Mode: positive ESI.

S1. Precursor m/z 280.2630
57.0704:708 "C4H9+";67.0546:458 "C5H7+";69.0702:496 "C5H9+";71.0858:593 "C5H11+";81.0700:999 "C6H9+";83.0857:544 "C6H11+";95.0855:747 "C7H11+";97.1012:453 "C7H13+";107.0855:299 "C8H11+";109.1012:539 "C8H13+";123.1169:395 "C9H15+";245.2263:445 "C18H29+ (loss of H2O + NH3)";263.2369:402 "C18H31O+ (loss of NH3)";280.2629:326 "C18H34NO+ (precursor)"
What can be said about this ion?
The ion is C18H34NO+. It comes off at 431 s.

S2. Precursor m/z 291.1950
67.0546:58 "C5H7+";71.0858:73 "C5H11+";81.0699:106 "C6H9+";93.0699:36;95.0855:37;99.0803:41 "C6H11O+";107.0854:42 "C8H11+";123.0439:36;165.0909:118 "C10H13O2+";193.1222:999 "C12H17O2+ (loss of C6H10O)";194.1256:53;227.0958:36;269.0564:41;291.1949:85 "C18H27O3+ (precursor)"
Best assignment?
The ion is C18H27O3+. It comes off at 432 s.

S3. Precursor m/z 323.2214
67.0546:128 "C5H7+";71.0858:130 "C5H11+";81.0701:69 "C6H9+";93.0699:88 "C7H9+";99.0804:86 "C6H11O+";107.0855:129 "C8H11+";109.1012:98 "C8H13+";125.0961:113 "C8H13O+";135.0804:76 "C9H11O+";165.0911:451 "C10H13O2+";171.1017:120 "C9H15O3+";193.1223:999 "C12H17O2+";245.1896:111 "C17H25O+ (loss of C2H6O3)";291.1952:425 "C18H27O3+ (loss of CH4O)"
What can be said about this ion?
The ion is C19H31O4+. It comes off at 433 s.

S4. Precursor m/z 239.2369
55.0547:121 "C4H7+";57.0704:314 "C4H9+";67.0546:175 "C5H7+";69.0702:192 "C5H9+";71.0494:492 "C4H7O+";71.0858:234 "C5H11+";81.0700:377 "C6H9+";83.0856:195 "C6H11+";85.1013:138 "C6H13+";95.0855:440 "C7H11+";97.1012:178 "C7H13+";109.1011:225 "C8H13+";123.1168:112 "C9H15+";239.2369:999 "C16H31O+ (precursor)"
Best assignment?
The ion is C16H31O+. It comes off at 434 s.

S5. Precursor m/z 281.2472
57.0704:455 "C4H9+";67.0546:424 "C5H7+";69.0702:417 "C5H9+";71.0858:502 "C5H11+";81.0700:871 "C6H9+";83.0856:411 "C6H11+";85.1012:289 "C6H13+";95.0855:999 "C7H11+";97.1012:332 "C7H13+";109.1012:599 "C8H13+";123.1168:228 "C9H15+";155.1431:274 "C10H19O+";245.2263:295 "C18H29+ (loss of 2 H2O)";263.2368:248 "C18H31O+ (loss of H2O)"
Identity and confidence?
The ion is C18H33O2+. It comes off at 435 s.

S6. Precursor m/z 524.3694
53.9785:32;59.0497:53 "C3H7O+";60.0812:44 "C3H10N+";85.0649:38;86.0965:166 "C5H12N+";87.0438:44 "C4H7O2+";104.1070:867 "C5H14NO+";125.0000:45 "C2H6O4P+";184.0733:999 "C5H15NO4P+";264.0557:39;355.2162:60;410.7133:37;412.8072:35;420.1012:34
Annotation?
lysophosphatidylcholine; LPC 18:0; C26H54NO7P; [M+H]+. It comes off at 435 s.

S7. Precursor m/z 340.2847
60.0448:360 "C2H6NO+";67.0546:68 "C5H7+";69.0702:161 "C5H9+";81.0700:103 "C6H9+";83.0856:157 "C6H11+";95.0855:114 "C7H11+";97.1012:132 "C7H13+";109.1012:94 "C8H13+";142.1590:103 "C9H20N+";245.2262:62 "C18H29+ (loss of C2H9NO3)";263.2366:75 "C18H31O+ (loss of C2H7NO2)";280.2631:145 "C18H34NO+ (loss of C2H4O2)";298.2734:225 "C18H36NO2+ (loss of C2H2O)";340.2847:999 "C20H38NO3+ (precursor)"
Best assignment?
Likely formula C20H37NO3 ([M+H]+, ion C20H38NO3+). It comes off at 436 s.

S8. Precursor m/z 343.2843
57.0704:556 "C4H9+";67.0546:370 "C5H7+";69.0701:375 "C5H9+";71.0859:502 "C5H11+";81.0701:855 "C6H9+";83.0857:561 "C6H11+";85.1014:357 "C6H13+";95.0855:999 "C7H11+";97.1013:506 "C7H13+";109.1012:539 "C8H13+";121.1012:477 "C9H13+";135.1169:504 "C10H15+";149.1325:300 "C11H17+";343.2847:455 "C20H39O4+ (precursor)"
Identity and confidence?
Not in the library, but it fragments like 16-hydroxypalmitic acid (O=C(O)CCCCCCCCCCCCCCCO) offset by +70.0419 = +C4H6O. That gives C20H38O4 ([M+H]+). The link is tentative. It comes off at 436 s.

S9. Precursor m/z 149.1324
55.0547:46 "C4H7+ (loss of C7H10)";67.0546:167 "C5H7+ (loss of C6H10)";69.0702:105 "C5H9+ (loss of C6H8)";79.0544:199 "C6H7+ (loss of C5H10)";81.0700:377 "C6H9+ (loss of C5H8)";86.0065:116;91.0544:85 "C7H7+ (loss of C4H10)";93.0699:653 "C7H9+ (loss of C4H8)";95.0855:58 "C7H11+ (loss of C4H6)";107.0856:592 "C8H11+ (loss of C3H6)";109.0762:75;110.0837:47;121.1011:266 "C9H13+ (loss of C2H4)";149.1325:999 "C11H17+ (precursor)"
What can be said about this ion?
The ion is C11H17+. Possibly formed in the source. It comes off at 437 s.

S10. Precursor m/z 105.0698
53.0391:42 "C4H5+ (loss of C4H4)";55.0183:7;58.0656:55;60.0812:38;60.9581:11;62.9295:12;64.0185:14;64.9277:6;65.0389:144 "C5H5+ (loss of C3H4)";79.0544:181 "C6H7+ (loss of C2H2)";95.0491:19;103.0542:134;105.0699:999 "C8H9+ (precursor)"
Best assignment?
The ion is C8H9+. It comes off at 437 s.

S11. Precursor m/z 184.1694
57.0703:233 "C4H9+";69.0702:845 "C5H9+";81.0700:239 "C6H9+";83.0856:892 "C6H11+";93.0699:251 "C7H9+ (loss of C4H13NO)";95.0855:225 "C7H11+ (loss of C4H11NO)";97.0648:291 "C6H9O+ (loss of C5H13N)";100.0757:323 "C5H10NO+ (loss of C6H12)";107.0855:307 "C8H11+ (loss of C3H11NO)";111.0804:291 "C7H11O+ (loss of C4H11N)";114.0913:304 "C6H12NO+ (loss of C5H10)";149.1325:999 "C11H17+ (loss of H2O + NH3)";167.1430:616 "C11H19O+ (loss of NH3)";184.1695:804 "C11H22NO+ (precursor)"
What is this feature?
The ion is C11H22NO+. It comes off at 438 s.
Chance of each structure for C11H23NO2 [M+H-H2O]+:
  3-hydroxyundecanamide, CCCCCCCCC(O)CC(N)=O 23%
  other 77%

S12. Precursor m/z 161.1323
67.0546:82 "C5H7+ (loss of C7H10)";78.9306:24;79.0544:88 "C6H7+ (loss of C6H10)";81.0700:115 "C6H9+ (loss of C6H8)";91.0542:180 "C7H7+ (loss of C5H10)";93.0698:72 "C7H9+ (loss of C5H8)";95.0855:49 "C7H11+ (loss of C5H6)";105.0699:281 "C8H9+ (loss of C4H8)";119.0855:403 "C9H11+ (loss of C3H6)";119.9570:53;120.0891:20;133.1011:367 "C10H13+ (loss of C2H4)";134.1042:26;161.1325:999 "C12H17+ (precursor)"
Identity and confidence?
The ion is C12H17+. Possibly formed in the source. It comes off at 438 s.

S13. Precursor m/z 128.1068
55.0183:88 "C3H3O+ (loss of C4H11N)";55.0547:296 "C4H7+ (loss of C3H7NO)";57.0704:89 "C4H9+ (loss of C3H5NO)";69.0702:492 "C5H9+ (loss of C2H5NO)";70.0655:43 "C4H8N+ (loss of C3H6O)";82.0652:58 "C5H8N+ (loss of C2H6O)";83.0856:999 "C6H11+ (loss of CH3NO)";85.0069:316;85.1013:98 "C6H13+ (loss of HNCO)";86.0602:64 "C4H8NO+ (loss of C3H6)";86.0965:267 "C5H12N+ (loss of C2H2O)";108.0227:70;111.0804:373 "C7H11O+ (loss of NH3)";128.1069:777 "C7H14NO+ (precursor)"
Annotation?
The ion is C7H14NO+. It comes off at 438 s.

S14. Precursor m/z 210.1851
67.0545:200 "C5H7+";69.0702:252 "C5H9+";81.0700:412 "C6H9+";83.0856:287 "C6H11+";95.0855:855 "C7H11+";109.1011:630 "C8H13+";114.0913:210 "C6H12NO+ (loss of C7H12)";119.0854:257;128.9507:242;133.1011:239 "C10H13+ (loss of C3H11NO)";147.1167:178 "C11H15+ (loss of C2H9NO)";175.1480:999 "C13H19+ (loss of H2O + NH3)";193.1586:696 "C13H21O+ (loss of NH3)";210.1851:677 "C13H24NO+ (precursor)"
Identity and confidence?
The ion is C13H24NO+. It comes off at 439 s.

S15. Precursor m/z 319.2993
67.0546:635 "C5H7+";69.0702:254 "C5H9+";81.0701:962 "C6H9+";83.0858:199 "C6H11+";93.0699:308 "C7H9+";95.0856:999 "C7H11+";109.1013:640 "C8H13+";121.1011:324 "C9H13+";123.1167:284 "C9H15+";135.1165:234 "C10H15+";137.1325:202 "C10H17+";255.1265:200;272.8542:209;319.2982:847 "C22H39O+ (precursor)"
What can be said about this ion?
The ion is C22H39O+. It comes off at 440 s.

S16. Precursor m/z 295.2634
55.0548:216 "C4H7+";57.0704:185 "C4H9+";67.0546:344 "C5H7+";69.0702:415 "C5H9+";71.0857:155 "C5H11+";81.0701:723 "C6H9+";83.0856:491 "C6H11+";95.0856:999 "C7H11+";97.1012:414 "C7H13+";109.1012:639 "C8H13+";111.1168:202 "C8H15+";121.1012:169 "C9H13+";123.1167:216 "C9H15+";137.1329:126 "C10H17+"
What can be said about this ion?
The ion is C19H35O2+. It comes off at 440 s.

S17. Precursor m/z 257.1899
57.0704:84 "C4H9+";71.0859:87 "C5H11+";81.0700:542 "C6H9+";85.0018:88;88.0757:440;95.0854:106 "C7H11+";109.1009:93 "C8H13+";140.0681:180;159.1157:80;171.1164:88 "C13H15+ (loss of C5H10O)";173.1323:182 "C13H17+ (loss of C5H8O)";187.1115:81 "C13H15O+ (loss of C5H10)";189.1276:158 "C13H17O+ (loss of C5H8)";257.1902:999 "C18H25O+ (precursor)"
Which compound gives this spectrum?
The ion is C18H25O+. It comes off at 440 s.

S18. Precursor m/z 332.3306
58.0656:205 "C3H8N+";81.0702:11;89.0596:10;91.0542:484 "C7H7+";95.0852:12;173.0111:19;240.2688:228 "C16H34N+ (loss of C7H8)";268.1582:10;269.1423:65;287.1530:19;291.2288:140;332.3309:999 "C23H42N+ (precursor)"
Identity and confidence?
[M]+ of C23H42N: Benzyl-dimethyl-tetradecylammonium, CCCCCCCCCCCCCC[N+](C)(C)Cc1ccccc1, or an isomer much like it. Class: Benzene and substituted derivatives. It comes off at 442 s.
Chance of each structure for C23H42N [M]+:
  Benzyl-dimethyl-tetradecylammonium, CCCCCCCCCCCCCC[N+](C)(C)Cc1ccccc1 46%
  other 54%

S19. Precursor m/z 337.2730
55.0547:192 "C4H7+";57.0340:244 "C3H5O+";67.0546:514 "C5H7+";69.0703:387 "C5H9+";81.0700:776 "C6H9+";83.0856:292 "C6H11+";93.0698:172 "C7H9+";95.0855:861 "C7H11+";97.1011:230 "C7H13+";107.0856:148 "C8H11+";109.1012:420 "C8H13+";121.1012:195 "C9H13+";123.1169:153 "C9H15+";337.2738:999 "C21H37O3+ (precursor)"
Best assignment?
The ion is C21H37O3+. It comes off at 442 s.

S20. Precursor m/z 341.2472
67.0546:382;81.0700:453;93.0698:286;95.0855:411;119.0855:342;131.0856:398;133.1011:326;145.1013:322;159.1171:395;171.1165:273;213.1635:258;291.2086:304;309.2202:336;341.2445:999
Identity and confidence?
Unassigned. It comes off at 444 s.

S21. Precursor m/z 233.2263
67.0545:141 "C5H7+";79.0546:134 "C6H7+";81.0701:307 "C6H9+";83.0855:88 "C6H11+";93.0700:277 "C7H9+";95.0855:349 "C7H11+";107.0854:300 "C8H11+";109.1010:169 "C8H13+";121.1012:490 "C9H13+";135.1167:579 "C10H15+ (loss of C7H14)";149.1323:416 "C11H17+ (loss of C6H12)";163.1483:236 "C12H19+ (loss of C5H10)";177.1636:125 "C13H21+ (loss of C4H8)";233.2263:999 "C17H29+ (precursor)"
Annotation?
The ion is C17H29+. It comes off at 446 s.

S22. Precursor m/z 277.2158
67.0546:264 "C5H7+";69.0703:336 "C5H9+";79.0544:376 "C6H7+";81.0700:629 "C6H9+";93.0699:681 "C7H9+";95.0854:539 "C7H11+";107.0856:514 "C8H11+";109.0649:328 "C7H9O+";109.1013:365 "C8H13+";121.1012:332 "C9H13+";135.1169:278 "C10H15+";165.1273:286 "C11H17O+";249.2207:349 "C17H29O+ (loss of CO)";277.2162:999 "C18H29O2+ (precursor)"
Annotation?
The ion is C18H29O2+. It comes off at 447 s.

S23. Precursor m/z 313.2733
55.0547:194 "C4H7+";57.0340:266 "C3H5O+";57.0703:999 "C4H9+";67.0546:275 "C5H7+";69.0702:280 "C5H9+";71.0858:704 "C5H11+";81.0702:388 "C6H9+";83.0857:291 "C6H11+";84.9599:196;85.1015:392 "C6H13+";88.0759:229;95.0855:580 "C7H11+";109.1014:324 "C8H13+";313.2751:939 "C19H37O3+ (precursor)"
Identity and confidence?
The ion is C19H37O3+. It comes off at 447 s.

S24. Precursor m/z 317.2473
67.0546:225 "C5H7+";81.0700:323 "C6H9+";91.0542:247 "C7H7+";95.0855:242 "C7H11+";105.0699:390 "C8H9+";119.0856:278 "C9H11+";131.0855:479 "C10H11+";145.1013:321 "C11H13+";157.1013:232 "C12H13+";183.1168:258;201.1272:272 "C14H17O+";267.2111:209 "C20H27+ (loss of CH6O2)";285.2213:365 "C20H29O+ (loss of CH4O)";317.2473:999 "C21H33O2+ (precursor)"
Best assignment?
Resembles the [M+H-H2O]+ spectrum of FA 20:4;O (m/z 303.2319); the precursor differs by +CH2. That gives C21H33O2+. Most simply one more CH2 (methylated form or homolog), position undetermined. The scaffold is a hypothesis. It comes off at 448 s.

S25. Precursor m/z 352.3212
57.0704:397 "C4H9+";67.0546:577 "C5H7+";69.0702:181 "C5H9+";81.0700:980 "C6H9+";83.0857:205 "C6H11+";95.0855:999 "C7H11+";97.1011:173 "C7H13+";109.1012:773 "C8H13+";123.1168:519 "C9H15+";127.1117:221 "C8H15O+";137.1325:134 "C10H17+";317.2827:138 "C22H37O+ (loss of H2O + NH3)";335.2942:802 "C22H39O2+ (loss of NH3)";352.3210:126 "C22H42NO2+ (precursor)"
Identity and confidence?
Likely formula C22H38O2 ([M+NH4]+, ion C22H42NO2+). It comes off at 449 s.

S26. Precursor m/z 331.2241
57.0704:16 "C4H9+";58.0655:14;71.0859:13 "C5H11+";81.0700:13 "C6H9+";91.0544:74 "C7H7+";95.0858:13 "C7H11+";105.0700:17 "C8H9+";131.0859:14 "C10H11+";171.0132:22;173.1328:16 "C13H17+";187.1474:13 "C14H19+";240.2694:44;291.2295:63;331.2245:999 "C19H32NaO3+ (precursor)"
Best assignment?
The ion is C19H32NaO3+. This ion alone may not settle the call. It comes off at 449 s.

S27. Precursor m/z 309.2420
67.0546:164 "C5H7+";81.0701:296 "C6H9+";83.0858:174 "C6H11+";93.0699:221 "C7H9+";95.0855:248 "C7H11+";97.1012:200 "C7H13+";107.0856:230 "C8H11+";109.1013:202 "C8H13+";121.1013:179 "C9H13+";165.1271:277 "C11H17O+";249.2215:251 "C17H29O+ (loss of C2H4O2)";259.2050:185 "C18H27O+ (loss of CH6O2)";268.2634:277;277.2158:999 "C18H29O2+ (loss of CH4O)"
What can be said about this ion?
The ion is C19H33O3+. It comes off at 449 s.

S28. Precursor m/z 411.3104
57.0340:156 "C3H5O+";67.0546:95 "C5H7+";69.0338:644 "C4H5O+";69.0703:121 "C5H9+";81.0337:245 "C5H5O+";81.0702:118 "C6H9+";83.0493:440 "C5H7O+";83.0856:128 "C6H11+";95.0856:137 "C7H11+";99.0441:196 "C5H7O2+";111.0440:197 "C6H7O2+";121.1009:95 "C9H13+";129.0546:999 "C6H9O3+";411.3108:155 "C24H43O5+ (precursor)"
Best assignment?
The ion is C24H43O5+. It comes off at 453 s.

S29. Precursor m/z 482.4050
57.0704:219 "C4H9+";69.0339:40 "C4H5O+";69.0701:51 "C5H9+";71.0859:254 "C5H11+";80.9482:35;81.0698:35;85.1014:142 "C6H13+";89.0598:999;95.0855:37;109.1014:41 "C8H13+";129.0549:72 "C6H9O3+";133.0860:477;177.1122:72;283.1739:49
Identity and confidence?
Likely formula C25H52O7 ([M+NH4]+, ion C25H56NO7+). Class: Organooxygen compounds. It comes off at 453 s.
Chance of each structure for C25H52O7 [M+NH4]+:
  CCCCCCCCCCCCCOCCOCCOCCOCCOCCOCCO 30%
  CC(C)CCCCCCCCCCOCCOCCOCCOCCOCCOCCO 11%
  other 59%

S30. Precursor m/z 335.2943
67.0545:509 "C5H7+";69.0703:308 "C5H9+";81.0700:860 "C6H9+";83.0856:336 "C6H11+";84.9597:321;93.0698:128 "C7H9+";95.0855:999 "C7H11+";107.0852:134 "C8H11+";109.1011:468 "C8H13+";121.1011:208 "C9H13+";123.1167:130 "C9H15+";135.1161:123 "C10H15+";248.8513:128;335.2960:506 "C22H39O2+ (precursor)"
What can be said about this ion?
The ion is C22H39O2+. It comes off at 454 s.

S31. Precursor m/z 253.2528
55.0547:178 "C4H7+";57.0704:272 "C4H9+";67.0546:264 "C5H7+";69.0702:350 "C5H9+";71.0857:216 "C5H11+";81.0700:677 "C6H9+";83.0856:659 "C6H11+";85.0284:183;95.0855:999 "C7H11+";97.1012:411 "C7H13+";109.1011:636 "C8H13+";121.1011:115 "C9H13+";123.1167:323 "C9H15+";137.1326:156 "C10H17+"
Identity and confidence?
The ion is C17H33O+. It comes off at 455 s.

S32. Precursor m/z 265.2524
57.0704:265 "C4H9+";67.0546:288 "C5H7+";69.0702:513 "C5H9+";81.0700:502 "C6H9+";83.0857:500 "C6H11+";95.0856:605 "C7H11+";97.1012:454 "C7H13+";107.0856:221 "C8H11+";109.1011:361 "C8H13+";121.1011:352 "C9H13+";135.1168:353 "C10H15+";149.1326:218 "C11H17+";247.2424:472 "C18H31+ (loss of H2O)";265.2524:999 "C18H33O+ (precursor)"
What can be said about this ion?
The ion is C18H33O+. It comes off at 455 s.

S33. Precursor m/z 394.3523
57.0703:302 "C4H9+";67.0546:79 "C5H7+";69.0704:103 "C5H9+";71.0860:338 "C5H11+";81.0700:216 "C6H9+";83.0857:181 "C6H11+";85.1013:99 "C6H13+";89.0597:999;95.0856:259 "C7H11+";97.1013:79 "C7H13+";123.1171:80 "C9H15+";133.0860:427;195.1225:362 "C8H19O5+";377.3264:179 "C21H45O5+ (loss of NH3)"
Which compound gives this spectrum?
Likely formula C21H44O5 ([M+NH4]+, ion C21H48NO5+). It comes off at 456 s.
Chance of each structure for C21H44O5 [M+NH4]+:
  2-[2-[2-(2-tridecoxyethoxy)ethoxy]ethoxy]ethanol, CCCCCCCCCCCCCOCCOCCOCCOCCO 30%
  2-[2-[2-[2-(11-methyldodecoxy)ethoxy]ethoxy]ethoxy]ethanol, CC(C)CCCCCCCCCCOCCOCCOCCOCCO 5%
  other 65%

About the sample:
Source: Mus musculus
MS platform: Q Exactive
Study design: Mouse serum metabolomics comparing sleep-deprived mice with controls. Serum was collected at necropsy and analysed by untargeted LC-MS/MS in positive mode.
Treatment: control (no sleep deprivation)
Strain: C57BL/6N
Extract: methanol-water (4:1)
Material: serum
Health: healthy
Method: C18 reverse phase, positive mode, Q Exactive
Study: ONR Primary - plasma
